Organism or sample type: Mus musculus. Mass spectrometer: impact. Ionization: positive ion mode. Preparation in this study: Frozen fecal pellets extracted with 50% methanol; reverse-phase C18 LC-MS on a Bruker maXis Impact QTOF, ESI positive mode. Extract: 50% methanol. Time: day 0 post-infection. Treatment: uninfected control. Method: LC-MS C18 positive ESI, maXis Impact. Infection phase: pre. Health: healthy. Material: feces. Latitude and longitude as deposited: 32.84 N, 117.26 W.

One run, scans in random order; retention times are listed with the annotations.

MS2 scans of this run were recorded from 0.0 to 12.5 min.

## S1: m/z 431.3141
MID [5-20%] | 83.092 / 95.091 / 107.091 / 109.107 / 111.122 / 116.040 / 121.106 / 135.121 / 145.106 / 149.098 [C10H13O+] / 149.137 / 159.120 / 160.127 / 161.135 [C12H17+] / 163.074 / 163.152 / 165.095 / 173.136 / 189.131 / 213.166 [C16H21+] / 233.232 / 281.274 / 298.277 [C18H36NO2+ loss of C4H7NO4] / 326.274 / 395.293 [C22H39N2O4+ loss of 2 H2O] / 407.213 / 411.292 / 411.329 / 413.301 [C22H41N2O5+ loss of H2O] / 425.228 / 428.249 / 429.257
HIGH [20-50%] | 106.055 / 251.240 [C17H31O+ loss of C5H12N2O5] / 280.266 [C18H34NO+ loss of C4H9NO5]
TOP [>50%] | 145.065 [C10H9O+]
Interpretation: Likely formula C22H42N2O6 ([M+H]+, ion C22H43N2O6+). Class: Carboxylic acids and derivatives. (p = 0.96). RT = 6.6 min.
Candidates for C22H42N2O6 [M+H]+, with the chance of each: N-3-hydroxy-13-methyl-hexadecanoyl glycyl-serine, CC(C)CCCCCCCCCCCC(O)CC(=O)NCC(=O)NC(CO)C(=O)O (0.30); CCCC(C)CCCCCCCCCC(O)CC(=O)NCC(=O)NC(CO)C(=O)O (0.09); CCCCCCCCCCCCCCC(O)CC(=O)NCC(=O)NC(CO)C(=O)O (in silico) (0.06); something else (0.55)

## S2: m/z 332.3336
LOW [<5%] | 92.063
MID [5-20%] | 119.091 / 241.275
TOP [>50%] | 91.060 / 240.272 [C16H34N+ loss of C7H8] / 332.333 [C23H42N+ precursor]
Interpretation: Benzyl-dimethyl-tetradecylammonium, CCCCCCCCCCCCCC[N+](C)(C)Cc1ccccc1 or a close isomer (C23H42N, [M]+). Class: Benzene and substituted derivatives. (p = 0.96). RT = 7.0 min.
Candidates for C23H42N [M]+, with the chance of each: Benzyl-dimethyl-tetradecylammonium, CCCCCCCCCCCCCC[N+](C)(C)Cc1ccccc1 (0.96); something else (0.04)

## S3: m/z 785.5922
LOW [<5%] | 356.269
MID [5-20%] | 339.270 [C24H35O+] / 355.266 [C24H35O2+] / 373.276 [C24H37O3+]
HIGH [20-50%] | 358.285
TOP [>50%] | 357.281 [C24H37O2+]
Interpretation: The ion is C48H81O8+. Class: Steroids and steroid derivatives. (p = 1.00). RT = 6.2 min.
Candidates for C24H40O4 [2M+H]+, with the chance of each: Deoxycholic acid, CC(CCC(=O)O)C1CCC2C3CCC4CC(O)CCC4(C)C3CC(O)C12C (0.30); ChenoDeoxyCholic acid, CC(CCC(=O)O)C1CCC2C3C(O)CC4CC(O)CCC4(C)C3CCC12C (0.13); Hyodeoxycholic acid, CC(CCC(=O)O)C1CCC2C3CC(O)C4CC(O)CCC4(C)C3CCC12C (0.05); CC(CCC(=O)O)C1CCC2C3CCC4CC(O)CCC4(C)C3C(O)CC12C (0.04); 1beta,3alpha-Dihydroxy-5beta-cholan-24-oic Acid, CC(CCC(=O)O)C1CCC2C3CCC4CC(O)CC(O)C4(C)C3CCC12C (0.03); something else (0.45)

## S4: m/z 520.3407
LOW [<5%] | 86.102
MID [5-20%] | 125.005 / 185.080 / 520.341 [C26H51NO7P+ precursor]
HIGH [20-50%] | 104.112
TOP [>50%] | 184.077 [C12H10NO+]
Interpretation: Lipid LPC 18:2 (C26H50NO7P, [M+H]+), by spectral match. The chain is known only by its carbons and double bonds. Class: lysophosphatidylcholine. RT = 6.4 min

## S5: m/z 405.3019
MID [5-20%] | 95.092 / 105.076 / 107.090 / 109.106 / 119.090 / 121.106 / 131.089 / 133.106 / 135.122 / 146.109 / 159.121 / 161.137 / 171.121 / 173.136 / 185.136 / 187.151 / 213.167 [C16H21+ loss of C9H20O4] / 227.148 / 227.184 / 241.199 [C18H25+ loss of C7H16O4] / 245.156 [C16H21O2+ loss of C9H20O2] / 319.246 [C24H31+ loss of CH10O4] / 338.258 / 356.271 / 369.279 [C25H37O2+ loss of 2 H2O] / 373.278 [C24H37O3+ loss of CH4O]
HIGH [20-50%] | 145.105 / 147.121 / 149.137 / 199.152 / 201.166 [C15H21+] / 215.183 [C16H23+ loss of C9H18O4] / 310.265 / 337.256 [C24H33O+ loss of CH8O3] / 355.266 [C24H35O2+ loss of CH6O2]
TOP [>50%] | 309.261 [C23H33+ loss of C2H8O4]
Interpretation: Neutral formula C25H40O4 ([M+H]+); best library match methyl (3alpha)-3-hydroxy-12-oxocholan-24-oate, SMILES C(CC(=O)OC)C(C)C1CCC2C3CCC4CC(O)CCC4(C)C3CC(=O)C12C. RT = 6.7 min

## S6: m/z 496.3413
LOW [<5%] | 313.276 [C19H37O3+ loss of C5H14NO4P]
MID [5-20%] | 86.102 / 125.005 / 185.080 / 496.340 [C24H51NO7P+ precursor]
HIGH [20-50%] | 104.113
TOP [>50%] | 184.078 [C12H10NO+]
Interpretation: The ion is C24H51NO7P+. Class: Glycerophospholipids. (p = 0.99). RT = 6.7 min

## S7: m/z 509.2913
LOW [<5%] | 110.076 / 121.106 / 123.086 / 162.118 / 223.169 [C14H23O2+] / 260.197 / 325.202 [C18H29O5+ loss of C5H16N2O3S] / 343.216 [C18H31O6+ loss of C5H14N2O2S] / 351.187 [C16H31O6S+ loss of C7H14N2O2] / 369.199 [C16H33O7S+ loss of C7H12N2O] / 382.259 / 385.141
MID [5-20%] | 120.086 [C5H14NS+] / 144.106 / 177.167 / 180.106 [C7H18NO2S+] / 195.178 / 241.183 [C14H25O3+] / 297.208 [C17H29O4+] / 330.177 [C16H28NO4S+ loss of C7H17NO4] / 343.169 / 344.175 / 348.187 [C16H30NO5S+ loss of C7H15NO3] / 383.292 [C21H39N2O4+ loss of C2H6O4S] / 385.279 / 507.273
HIGH [20-50%] | 85.034 / 126.027 / 259.194 [C14H27O4+]
TOP [>50%] | 384.278 [C21H38NO5+ loss of C2H7NO3S] / 509.292 [C23H45N2O8S+ precursor]
Interpretation: Likely formula C23H44N2O8S ([M+H]+, ion C23H45N2O8S+). Class: Fatty Acyls. (p = 0.93). RT = 4.4 min.
Candidates for C23H44N2O8S [M+H]+, with the chance of each: C[N+](C)(C)CC(CC(=O)[O-])OC(=O)CCCCCCCCCCCCC(=O)NCCS(=O)(=O)O (in silico) (0.22); something else (0.78)
